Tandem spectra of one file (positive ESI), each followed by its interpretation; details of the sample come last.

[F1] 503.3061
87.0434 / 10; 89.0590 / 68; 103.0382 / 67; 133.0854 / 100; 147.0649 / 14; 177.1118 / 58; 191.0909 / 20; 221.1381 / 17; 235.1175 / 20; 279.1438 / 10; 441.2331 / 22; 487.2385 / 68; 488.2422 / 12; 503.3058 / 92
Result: The ion is C22H47O12+. (p = 0.99). Eluted at 2.8 min.
Peaks:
- 87.0434 C4H7O2+
- 89.0590 C4H9O2+
- 103.0382 C4H7O3+
- 133.0854 C6H13O3+
- 147.0649 C6H11O4+
- 191.0909 C8H15O5+
- 221.1381 C10H21O5+
- 235.1175 C10H19O6+
- 441.2331 C19H37O11+
- 503.3058 precursor

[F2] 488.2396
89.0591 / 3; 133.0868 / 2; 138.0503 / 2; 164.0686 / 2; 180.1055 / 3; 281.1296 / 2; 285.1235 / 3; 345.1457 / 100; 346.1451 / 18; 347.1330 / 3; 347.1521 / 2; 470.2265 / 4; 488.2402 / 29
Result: The ion is C25H34N3O7+. (p = 0.96). Eluted at 3.6 min.
Peaks:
- 345.1457 C23H21O3+
- 488.2402 precursor

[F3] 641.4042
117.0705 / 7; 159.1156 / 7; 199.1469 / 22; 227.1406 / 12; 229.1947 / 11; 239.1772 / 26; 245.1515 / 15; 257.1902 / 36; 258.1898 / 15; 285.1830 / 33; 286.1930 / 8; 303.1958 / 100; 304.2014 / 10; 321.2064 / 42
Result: The ion is C38H57O8+. (p = 0.99). Eluted at 3.8 min.
Peaks:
- 159.1156 C12H15+
- 199.1469 C15H19+
- 229.1947 C17H25+
- 239.1772 C18H23+
- 245.1515 C16H21O2+
- 257.1902 C18H25O+
- 285.1830 C19H25O2+
- 303.1958 C19H27O3+
- 321.2064 C19H29O4+

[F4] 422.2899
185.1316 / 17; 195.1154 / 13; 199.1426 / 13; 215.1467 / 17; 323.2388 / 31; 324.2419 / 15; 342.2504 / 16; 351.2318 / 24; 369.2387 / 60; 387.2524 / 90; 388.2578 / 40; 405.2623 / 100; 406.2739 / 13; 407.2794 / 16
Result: C24H40NO5+; most likely C24H36O5 as [M+NH4]+. No structure assigned. Likely class: Steroids and steroid derivatives. (p = 0.95). Eluted at 4.0 min.
Ranked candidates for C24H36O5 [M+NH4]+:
- 10% 3alpha-Hydroxy-1,7-dioxo-5beta-cholan-24-oic Acid, CC(CCC(=O)O)C1CCC2C3C(=O)CC4CC(O)CC(=O)C4(C)C3CCC12C
- 6% 3a-7,12-diketo-cholanic-acid, CC(CCC(=O)O)C1CCC2C3C(=O)CC4CC(O)CCC4(C)C3CC(=O)C12C
- 84% not listed
Peaks:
- 185.1316 C14H17+
- 195.1154 C15H15+
- 351.2318 C24H31O2+
- 369.2387 C24H33O3+
- 387.2524 C24H35O4+
- 405.2623 C24H37O5+

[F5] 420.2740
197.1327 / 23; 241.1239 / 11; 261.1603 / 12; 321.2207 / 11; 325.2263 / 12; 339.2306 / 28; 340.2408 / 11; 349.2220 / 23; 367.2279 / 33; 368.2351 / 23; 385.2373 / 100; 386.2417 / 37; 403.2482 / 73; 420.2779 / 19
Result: The ion is C24H38NO5+. Likely class: Steroids and steroid derivatives. (p = 1.00). Eluted at 4.2 min.
Peaks:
- 197.1327 C15H17+
- 321.2207 C23H29O+
- 339.2306 C23H31O2+
- 349.2220 C20H31NO4+•
- 368.2351 C24H32O3+•
- 385.2373 C24H33O4+
- 403.2482 C24H35O5+
- 420.2779 precursor

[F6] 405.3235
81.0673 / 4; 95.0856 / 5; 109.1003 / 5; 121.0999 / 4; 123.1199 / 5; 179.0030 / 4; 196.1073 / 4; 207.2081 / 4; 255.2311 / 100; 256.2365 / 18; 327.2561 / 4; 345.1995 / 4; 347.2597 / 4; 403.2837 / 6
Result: C22H45O6+; most likely C22H44O6 as [M+H]+. No structure assigned. Likely class: Fatty Acyls. (p = 0.93). Eluted at 7.0 min.
Ranked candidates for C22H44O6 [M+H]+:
- 48% 2-[2-[2-(2-hydroxyethoxy)ethoxy]ethoxy]ethyl tetradecanoate, CCCCCCCCCCCCCC(=O)OCCOCCOCCOCCO
- 52% not listed
Peaks:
- 95.0856 C7H11+
- 109.1003 C8H13+
- 121.0999 C9H13+
- 255.2311 C16H31O2+

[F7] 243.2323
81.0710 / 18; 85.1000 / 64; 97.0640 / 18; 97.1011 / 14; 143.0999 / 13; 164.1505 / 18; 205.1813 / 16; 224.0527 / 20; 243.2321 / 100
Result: C15H31O2+; most likely C15H30O2 as [M+H]+. No structure assigned. (p = 0.94). Eluted at 7.2 min.
Ranked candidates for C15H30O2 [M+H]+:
- 18% Pentadecanoic acid, CCCCCCCCCCCCCCC(=O)O
- 4% 6-butyldecyl formate, CCCCC(CCCC)CCCCCOC=O
- 78% not listed
Peaks:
- 85.1000 C6H13+
- 97.0640 C6H9O+
- 97.1011 C7H13+
- 243.2321 precursor

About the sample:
Organism: Homo sapiens
Acquired on: maXis impact HD
Sample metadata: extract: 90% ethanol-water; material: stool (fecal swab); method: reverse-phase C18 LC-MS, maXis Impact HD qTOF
Data set: American Gut Phase 1 - Metabolomics
